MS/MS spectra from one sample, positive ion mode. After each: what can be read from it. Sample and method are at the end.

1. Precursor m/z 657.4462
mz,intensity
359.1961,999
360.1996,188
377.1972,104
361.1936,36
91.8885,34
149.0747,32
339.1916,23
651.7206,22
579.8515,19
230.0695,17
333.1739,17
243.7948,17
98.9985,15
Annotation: No confident match or formula. Elutes at 337 s.

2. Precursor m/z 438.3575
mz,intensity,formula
160.0969,999,C7H14NO3+
114.0915,547,C6H12NO+
132.1022,136,C6H14NO2+
161.1003,77,
72.0811,76,
86.0965,64,C5H12N+
438.3579,37,C26H48NO4+ precursor
317.2477,34,
115.0948,32,
165.0912,28,
81.0701,28,C6H9+
99.0805,20,
315.2321,20,
147.0807,18,
81.0337,17,
67.0546,17,
69.0702,15,
95.0492,14,
131.0857,14,
121.1014,14,C9H13+
96.0807,13,
95.0855,13,C7H11+
107.0857,12,C8H11+
71.0859,12,
133.1012,11,C10H13+
109.1013,11,C8H13+
79.0544,11,C6H7+
119.0860,11,
Annotation: Level 3: related to FA 19:1 amide of leucine, with +CO (+27.9949 Da). Ion C26H48NO4+, neutral C26H47NO4. The scaffold is a hypothesis. Elutes at 334 s.

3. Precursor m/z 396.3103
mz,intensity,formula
95.0856,999,C7H11+
81.0701,979,C6H9+
301.2524,847,C21H33O+ loss of C2H9NO3
71.0858,793,C5H11+
67.0546,762,C5H7+
99.0805,715,C6H11O+
121.1014,517,C9H13+
109.1013,501,C8H13+
135.1172,460,C10H15+
145.1014,412,C11H13+
93.0699,411,C7H9+
133.1016,390,C10H13+
79.0544,341,C6H7+
107.0856,341,C8H11+
119.0858,332,C9H11+
131.0857,332,C10H11+
81.0336,319,C5H5O+
283.2422,305,C21H31+
123.1170,303,C9H15+
105.0701,280,C8H9+
319.2637,263,C21H35O2+ loss of C2H7NO2
161.1326,259,C12H17+
175.1486,257,C13H19+
187.1488,252,C14H19+
87.0805,229,C5H11O+
91.0543,229,C7H7+
118.0500,226,
118.0864,219,
Annotation: Ion formula C23H42NO4+; adduct and structure open. (p = 0.92). Elutes at 331 s.

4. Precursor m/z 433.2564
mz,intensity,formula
433.2560,999,C23H38NaO6+ precursor
331.2243,173,C19H32NaO3+
305.1361,91,C15H22NaO5+
345.1668,73,C18H26NaO5+ loss of C5H12O
355.2247,62,C21H32NaO3+ loss of C2H6O3
59.0496,51,C3H7O+
373.2339,47,
332.2273,37,
119.0858,32,C9H11+
182.0554,26,
306.1395,23,
264.1326,21,
90.9766,21,
295.1517,21,C14H24NaO5+
221.0788,21,C10H14NaO4+
113.0598,20,C6H9O2+
346.1701,19,
375.2505,19,C21H36NaO4+ loss of C2H2O2
145.0608,18,
95.0856,18,C7H11+
356.2289,17,
135.0807,16,C9H11O+
374.2382,16,
107.0857,14,C8H11+
304.1639,13,
106.0499,13,
109.1010,13,C8H13+
363.6697,12,
Annotation: Ion C23H38NaO6+, likely [M+Na]+ of C23H38O6; structure open. (p = 0.93). Elutes at 328 s.

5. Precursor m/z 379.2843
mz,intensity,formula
81.0700,999,C6H9+
95.0855,984,C7H11+
67.0546,707,C5H7+
109.1013,451,C8H13+
301.2526,279,C21H33O+ loss of C2H6O3
81.0336,274,C5H5O+
121.1013,268,C9H13+
123.1170,258,C9H15+
93.0699,241,C7H9+
113.0598,178,C6H9O2+
79.0544,165,C6H7+
107.0856,164,C8H11+
133.1014,160,C10H13+
131.0858,154,C10H11+
119.0857,148,C9H11+
135.1171,148,C10H15+
145.1014,137,C11H13+
147.1170,128,C11H15+
91.0542,124,C7H7+
105.0700,123,C8H9+
95.0491,122,C6H7O+
137.1328,120,C10H17+
283.2420,109,C21H31+ loss of C2H8O4
69.0702,100,C5H9+
149.1326,84,C11H17+
159.1168,84,C12H15+
161.1325,82,C12H17+
83.0857,81,C6H11+
Annotation: Ion formula C23H39O4+; adduct and structure open. (p = 0.99). Elutes at 329 s.

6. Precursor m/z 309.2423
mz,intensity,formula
95.0856,999,C7H11+
81.0701,960,C6H9+
67.0546,861,C5H7+
93.0699,535,C7H9+
79.0544,364,C6H7+
107.0856,352,C8H11+
109.1013,340,C8H13+
121.1014,270,C9H13+
69.0702,218,C5H9+
135.1171,218,C10H15+
55.0547,187,C4H7+
83.0857,172,C6H11+
91.0543,147,C7H7+
149.1327,96,C11H17+
105.0700,92,C8H9+
96.0889,74,
123.1170,70,C9H15+
82.0734,67,
97.0649,66,C6H9O+
97.1012,64,C7H13+
119.0858,56,C9H11+
133.1015,47,C10H13+
71.0494,45,C4H7O+
68.0579,43,
94.0734,42,
147.1172,39,
108.0890,37,
110.1046,35,
Annotation: Ion formula C19H33O3+; adduct and structure open. (p = 1.00). Elutes at 322 s.

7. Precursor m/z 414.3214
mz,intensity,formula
95.0856,999,C7H11+
81.0700,910,C6H9+
67.0546,705,C5H7+
313.2137,552,
109.1013,470,C8H13+
301.2527,425,C21H33O+
121.1014,356,C9H13+
81.0336,355,C5H5O+
123.1170,276,C9H15+
93.0699,263,C7H9+
119.0858,253,C9H11+
113.0598,240,C6H9O2+
107.0856,204,C8H11+
131.0858,203,C10H11+
283.2422,194,C21H31+
133.1015,185,C10H13+
135.1171,174,C10H15+
145.1014,171,C11H13+
147.1171,167,C11H15+
79.0544,161,C6H7+
95.0492,157,C6H7O+
105.0700,156,C8H9+
245.2263,139,
91.0543,133,C7H7+
69.0702,124,C5H9+
171.1170,119,C13H15+
137.1328,118,C10H17+
355.2246,115,
Annotation: Ion C23H44NO5+, likely [M+NH4]+ of C23H40O5; structure open. (p = 0.97). Elutes at 332 s.

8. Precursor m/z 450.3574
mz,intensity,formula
174.1127,999,C8H16NO3+
128.1073,412,C7H14NO+
118.0500,125,
146.1178,111,
175.1161,78,
86.0965,54,C5H12N+
326.2692,33,
129.1103,31,
88.0393,28,
95.0855,23,C7H11+
72.0447,19,
81.0701,17,C6H9+
91.8890,15,
132.0658,12,
83.0856,11,C6H11+
57.0703,11,
239.2368,11,
Annotation: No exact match. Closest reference: FA 19:2 amide of leucine ([M+H]+ 408.3472), shifted by +42.0106 (+C2H2O). That gives C27H47NO4 ([M+H]+). Treat the relationship as a lead only. Elutes at 321 s.

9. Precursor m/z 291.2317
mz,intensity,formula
81.0700,999,C6H9+
67.0546,969,C5H7+
95.0856,838,C7H11+
93.0699,695,C7H9+
79.0544,693,C6H7+
107.0857,474,C8H11+
121.1013,395,C9H13+
109.1013,319,C8H13+
81.0337,304,C5H5O+
91.0542,251,C7H7+
135.1172,214,C10H15+
83.0857,205,C6H11+
69.0702,195,C5H9+
55.0548,179,C4H7+
149.1324,152,C11H17+
291.2322,152,C19H31O2+ precursor
133.1016,147,C10H13+
275.2006,139,C18H27O2+ loss of CH4
91.8889,124,
119.0859,124,C9H11+
105.0700,118,C8H9+
97.1012,117,C7H13+
237.2215,108,C16H29O+ loss of C3H2O
95.0490,107,C6H7O+
97.0650,100,C6H9O+
89.0597,94,
57.0703,90,C4H9+
219.2108,90,C16H27+ loss of C3H4O2
Annotation: Ion formula C19H31O2+; adduct and structure open. (p = 1.00). Elutes at 321 s.

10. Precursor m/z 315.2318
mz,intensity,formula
71.0859,999,C5H11+
99.0805,652,C6H11O+
81.0336,266,C5H5O+
147.1173,222,C11H15+
91.0543,202,C7H7+
133.1014,159,C10H13+
83.0857,151,C6H11+
67.0545,148,C5H7+
109.1013,143,C8H13+
81.0700,141,C6H9+
79.0545,140,C6H7+
93.0700,140,C7H9+
121.1017,124,C9H13+
95.0494,121,C6H7O+
105.0702,114,C8H9+
315.2328,114,C21H31O2+ precursor
95.0857,114,C7H11+
107.0494,109,C7H7O+
121.0653,102,C8H9O+
171.1174,96,C13H15+
107.0857,95,C8H11+
145.1017,93,C11H13+
135.1172,84,C10H15+
123.1172,83,C9H15+
119.0859,83,C9H11+
55.0548,80,C4H7+
69.0703,78,C5H9+
131.0860,74,C10H11+
Annotation: Ion formula C21H31O2+; adduct and structure open. (p = 0.98). Elutes at 325 s.

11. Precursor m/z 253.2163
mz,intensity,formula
85.1013,999,C6H13+
95.0856,597,C7H11+
113.0962,452,C7H13O+
69.0702,442,C5H9+
81.0700,414,C6H9+
57.0704,380,C4H9+
109.1013,357,C8H13+
83.0857,344,C6H11+
107.0856,317,C8H11+
97.1012,280,C7H13+
67.0545,220,C5H7+
133.1014,196,C10H13+
79.0544,191,C6H7+
123.1170,191,C9H15+
55.0548,184,C4H7+
121.1013,178,C9H13+
111.1171,137,C8H15+
71.0859,128,C5H11+
119.0858,126,C9H11+
135.1172,122,C10H15+
87.0441,109,C4H7O2+
105.0699,99,C8H9+
147.1170,87,
137.0967,86,C9H13O+
93.0699,82,C7H9+
149.1325,79,C11H17+
91.0543,76,C7H7+
137.1326,71,C10H17+
Annotation: Ion formula C16H29O2+; adduct and structure open. Likely class: Fatty Acyls. (p = 1.00). Elutes at 330 s.

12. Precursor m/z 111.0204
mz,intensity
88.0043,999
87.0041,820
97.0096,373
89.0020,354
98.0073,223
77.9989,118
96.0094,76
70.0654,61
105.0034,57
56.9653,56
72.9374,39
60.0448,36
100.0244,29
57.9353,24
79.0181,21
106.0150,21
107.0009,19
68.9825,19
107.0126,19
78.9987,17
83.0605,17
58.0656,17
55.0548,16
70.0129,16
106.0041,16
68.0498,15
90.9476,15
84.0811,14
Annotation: Not annotated. Elutes at 328 s.

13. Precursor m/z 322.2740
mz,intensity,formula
97.1012,999,C7H13+
69.0702,975,C5H9+
83.0857,953,C6H11+
95.0855,633,C7H11+
81.0700,584,C6H9+
263.2369,571,C18H31O+ loss of C2H5NO
111.1170,511,C8H15+
245.2265,489,C18H29+ loss of C2H7NO2
109.1013,397,C8H13+
57.0704,393,C4H9+
133.1014,380,C10H13+
55.0547,334,C4H7+
121.1014,328,C9H13+
62.0605,282,C2H8NO+
67.0546,276,C5H7+
147.1170,274,C11H15+
107.0857,273,C8H11+
135.1171,254,C10H15+
119.0857,247,C9H11+
93.0699,236,C7H9+
149.1327,236,C11H17+
123.1170,230,C9H15+
175.1484,228,C13H19+
161.1324,217,C12H17+
322.2739,190,C20H36NO2+ precursor
71.0858,177,C5H11+
97.0649,177,C6H9O+
151.1119,172,C10H15O+
Annotation: Ion formula C20H36NO2+; adduct and structure open. (p = 0.97). Elutes at 337 s.

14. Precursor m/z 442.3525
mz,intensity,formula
165.0912,999,C10H13O2+
81.0701,360,C6H9+
95.0855,317,C7H11+
109.1013,260,C8H13+
69.0702,220,C5H9+
301.2533,191,
121.1013,176,C9H13+
83.0856,123,C6H11+
123.1170,119,C9H15+
205.1228,118,C13H17O2+
135.1174,113,C10H15+
67.0546,106,C5H7+
137.1330,105,C10H17+
149.1327,104,C11H17+
93.0700,101,C7H9+
149.0964,96,C10H13O+
133.1015,91,C10H13+
55.0548,79,C4H7+
199.0737,77,
191.1068,74,C12H15O2+
177.0914,74,C11H13O2+
107.0856,73,C8H11+
57.0704,71,C4H9+
147.1172,70,C11H15+
283.2428,70,
119.0858,68,C9H11+
231.1378,67,C15H19O2+
91.8877,66,
Annotation: The ion is best explained as C25H48NO5+. Elutes at 336 s.

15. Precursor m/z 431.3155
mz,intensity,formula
271.2056,999,C19H27O+
253.1951,542,C19H25+
272.2090,249,
413.3050,237,C27H41O3+ loss of H2O
157.1012,172,C12H13+
121.1014,149,C9H13+
254.1985,116,
159.1169,109,C12H15+
147.1171,107,C11H15+
85.0649,91,C5H9O+
355.2632,89,C24H35O2+ loss of C3H8O2
107.0856,85,C8H11+
109.1013,85,C8H13+
431.3156,76,C27H43O4+ precursor
175.1119,73,C12H15O+
414.3083,71,
113.0598,71,C6H9O2+
133.1015,68,C10H13+
145.1013,61,C11H13+
171.1169,61,C13H15+
119.0858,54,C9H11+
90.9767,44,
197.1331,44,C15H17+
67.0546,43,C5H7+
81.0700,43,C6H9+
95.0855,40,
135.1172,36,
95.0491,33,
Annotation: Ion formula C27H43O4+; adduct and structure open. Likely class: Steroids and steroid derivatives. (p = 1.00). Elutes at 332 s.

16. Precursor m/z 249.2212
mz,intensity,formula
249.2213,999,C17H29O+ precursor
95.0856,824,C7H11+
81.0700,823,C6H9+
109.1014,513,C8H13+
135.1171,474,C10H15+
67.0546,391,C5H7+
149.1328,364,C11H17+
121.1014,358,C9H13+
93.0699,256,C7H9+
123.1169,203,C9H15+
107.0857,193,C8H11+
83.0857,154,C6H11+
69.0702,135,C5H9+
79.0543,133,C6H7+
97.1013,124,C7H13+
91.0543,107,C7H7+
97.0648,103,C6H9O+
105.0700,95,C8H9+
175.1483,92,C13H19+ loss of C4H10O
147.1171,92,C11H15+
55.0547,90,C4H7+
231.2109,87,
71.0495,84,C4H7O+
81.0337,80,C5H5O+
119.0857,80,C9H11+
161.1327,60,C12H17+ loss of C5H12O
82.0733,57,
125.0909,53,
Annotation: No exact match. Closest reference: FA 18:2 ([M+H-H2O]+ 263.2369), shifted by -14.0157 (-CH2). Ion formula C17H29O+. The formula is firmer than the structure. Elutes at 322 s.

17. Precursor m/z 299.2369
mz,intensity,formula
81.0700,999,C6H9+
95.0855,804,C7H11+
67.0546,802,C5H7+
81.0337,538,C5H5O+
93.0699,409,C7H9+
109.1013,408,C8H13+
95.0492,385,C6H7O+
121.1013,345,C9H13+
133.1015,320,C10H13+
105.0700,291,C8H9+
131.0859,286,C10H11+
123.1171,271,C9H15+
147.1171,266,C11H15+
119.0858,255,C9H11+
107.0857,244,C8H11+
69.0702,239,C5H9+
91.0543,237,C7H7+
79.0544,206,C6H7+
145.1015,198,C11H13+
299.2370,184,C21H31O+ precursor
171.1169,167,C13H15+
107.0492,166,C7H7O+
57.0703,164,C4H9+
161.1326,159,C12H17+
283.2421,152,
149.1326,147,C11H17+
143.0859,143,C11H11+
159.1171,141,C12H15+
Annotation: Ion formula C21H31O+; adduct and structure open. (p = 0.99). Elutes at 324 s.

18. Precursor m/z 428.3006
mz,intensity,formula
81.0337,999,C5H5O+
315.2319,734,C21H31O2+
219.1380,652,C14H19O2+
125.0964,467,C8H13O+
71.0858,352,C5H11+
81.0700,339,C6H9+
333.2424,336,C21H33O3+ loss of C2H9NO3
95.0492,319,C6H7O+
131.0858,309,C10H11+
99.0805,285,C6H11O+
191.1434,272,C13H19O+
95.0855,263,C7H11+
121.0649,253,C8H9O+
83.0856,248,C6H11+
133.1015,244,C10H13+
67.0546,240,C5H7+
173.1328,237,C13H17+
93.0699,226,C7H9+
119.0857,225,C9H11+
177.1276,211,C12H17O+
193.1227,207,C12H17O2+
121.1014,203,C9H13+
55.0183,201,C3H3O+
316.2354,193,
55.0547,185,C4H7+
79.0544,185,C6H7+
107.0492,184,C7H7O+
107.0856,184,C8H11+
Annotation: Best ion formula, uncertain: C23H42NO6+. (p = 0.74). Elutes at 323 s.

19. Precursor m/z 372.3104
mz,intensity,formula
81.0700,999,C6H9+
95.0855,960,C7H11+
109.1012,731,C8H13+
81.0337,625,C5H5O+
123.0442,596,C7H7O2+
67.0546,571,C5H7+
90.9766,549,
121.1015,534,C9H13+
69.0702,424,C5H9+
123.1172,327,C9H15+
135.1171,317,C10H15+
163.0752,292,C10H11O2+
93.0700,285,C7H9+
149.1328,273,C11H17+
283.2635,268,C18H35O2+ loss of C3H7NO2
71.0858,266,C5H11+
99.0806,261,C6H11O+
319.2630,258,C21H35O2+ loss of 2 H2O + NH3
119.0859,257,C9H11+
107.0856,245,C8H11+
147.1173,242,C11H15+
105.0700,219,C8H9+
71.0494,212,C4H7O+
83.0857,188,C6H11+
301.1795,186,
95.0494,174,C6H7O+
193.1225,171,C12H17O2+
57.0703,168,C4H9+
Annotation: Ion C21H42NO4+, likely [M+NH4]+ of C21H38O4; structure open. (p = 0.94). Elutes at 324 s.

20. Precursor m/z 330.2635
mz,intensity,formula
76.0395,999,C2H6NO2+
121.1014,205,C9H13+
312.2533,171,C18H34NO3+ loss of H2O
81.0700,157,C6H9+
83.0857,154,C6H11+
69.0702,148,C5H9+
97.1012,145,C7H13+
135.1171,133,C10H15+
95.0856,120,C7H11+
67.0545,113,C5H7+
93.0700,102,C7H9+
277.2166,99,C18H29O2+ loss of 2 H2O + NH3
107.0859,98,C8H11+
57.0704,83,C4H9+
97.0651,70,C6H9O+
149.1331,64,C11H17+
55.0548,62,C4H7+
139.1122,55,C9H15O+
219.2109,51,C16H27+
295.2273,50,C18H31O3+ loss of H2O + NH3
109.1016,47,C8H13+
71.0859,43,C5H11+
237.2219,42,C16H29O+ loss of C2H7NO3
123.1173,41,C9H15+
91.0543,41,C7H7+
111.1172,40,C8H15+
133.1017,33,
97.0987,31,
Annotation: Ion formula C18H36NO4+; adduct and structure open. Likely class: Carboxylic acids and derivatives. (p = 1.00). Elutes at 332 s.

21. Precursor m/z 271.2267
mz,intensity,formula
85.1013,999,C6H13+
113.0962,814,C7H13O+
95.0855,560,C7H11+
271.2269,460,C16H31O3+ precursor
69.0702,424,C5H9+
97.1012,422,C7H13+
57.0704,346,C4H9+
81.0700,343,C6H9+
83.0857,334,C6H11+
217.1953,316,C16H25+ loss of 3 H2O
109.1013,296,C8H13+
107.0856,258,C8H11+
123.1170,204,C9H15+
111.1169,194,C8H15+
121.1015,189,C9H13+
147.1171,176,C11H15+
235.2056,176,C16H27O+ loss of 2 H2O
133.1016,175,C10H13+
90.9767,174,
135.1172,170,C10H15+
55.0547,149,C4H7+
67.0546,142,C5H7+
137.1328,131,C10H17+
79.0544,124,C6H7+
253.2164,122,C16H29O2+ loss of H2O
161.1326,116,
62.0605,113,
225.2215,110,C15H29O+ loss of CH2O2
Annotation: Ion C16H31O3+, likely [M+H]+ of C16H30O3; structure open. (p = 0.91). Elutes at 331 s.
Chance of each structure for C16H30O3 [M+H]+: 10-keto palmitic acid, CCCCCCC(=O)CCCCCCCCC(=O)O, p=30%; other, p=70%

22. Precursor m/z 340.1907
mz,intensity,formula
112.0758,999,C6H10NO+
340.1907,786,C21H26NO3+ precursor
179.1307,573,C11H17NO+•
131.0494,537,C9H7O+
161.0597,356,C10H9O2+
138.0917,165,C8H12NO+
86.0965,130,C5H12N+
69.0702,114,C5H9+
164.1071,109,C10H14NO+
90.9766,108,
84.0808,98,C5H10N+
227.1069,79,C15H15O2+
95.0855,77,C7H11+
180.1342,66,
132.0528,57,
113.0792,56,
255.1015,51,C16H15O3+ loss of C5H11N
81.0700,51,C6H9+
85.0886,42,
62.0605,40,
109.1012,39,
197.1326,37,
281.2267,35,
135.0443,32,
178.1229,32,
185.1328,32,
323.1953,31,
97.1012,30,
Annotation: Ion formula C21H26NO3+; adduct and structure open. (p = 0.99). Elutes at 324 s.
